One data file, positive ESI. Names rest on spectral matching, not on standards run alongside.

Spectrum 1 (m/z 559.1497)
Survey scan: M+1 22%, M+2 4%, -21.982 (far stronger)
159.0277 100 C5H4N4NaO+
291.0696 89
303.7501 12
170.1434 5
286.2492 4
522.9993 4
84.9541 4
432.8664 4
Annotation?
The ion is C20H24N8NaO10+. Another ion of the same compound would help confirm this. Eluted at 1.9 min. CE 40.

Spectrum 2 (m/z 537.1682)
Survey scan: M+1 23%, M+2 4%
137.0458 100 C5H5N4O+
Annotation?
The ion is C20H25N8O10+. Class: Purine nucleosides. Eluted at 1.9 min. CE 40.
Candidates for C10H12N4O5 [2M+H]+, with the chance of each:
Inosine, O=c1nc[nH]c2c1ncn2C1OC(CO)C(O)C1O 0.30
other 0.70

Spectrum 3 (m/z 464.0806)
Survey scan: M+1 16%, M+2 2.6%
252.0723 100
162.0773 38 C7H8N5+
136.0617 20 C5H6N5+ protonated adenine
192.0517 20 C7H6N5O2+
188.0566 11 C8H6N5O+
206.0676 9 C8H8N5O2+
234.0624 9 C9H8N5O3+
97.0282 8 C5H5O2+
464.0809 7 precursor
Which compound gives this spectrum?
Neutral formula C14H18N5O11P ([M+H]+); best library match 2-[[9-[(2S,3S,4R,5R)-3,4-dihydroxy-5-(phosphonooxymethyl)oxolan-2-yl]purin-6-yl]amino]butanedioic acid, SMILES C1(O)C(O)C(COP(=O)(O)O)OC1n1cnc2c(NC(CC(=O)O)C(=O)O)ncnc21. Class: Nucleosides, nucleotides, and analogues / Purine nucleotides. Eluted at 2.6 min. CE 40.

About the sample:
Organism: Homo sapiens
Mass spectrometer: Thermo Q Exactive HF-X Orbitrap
Sample metadata: method: reversed phase C18, positive mode; treatment: beta-glucan; material: monocytes (cultured cells); chromatography: Reversed phase; ACQUITY UPLC BEH C18 (100 x 2.1mm,1.7um); sample source: Cultured cells
Dataset: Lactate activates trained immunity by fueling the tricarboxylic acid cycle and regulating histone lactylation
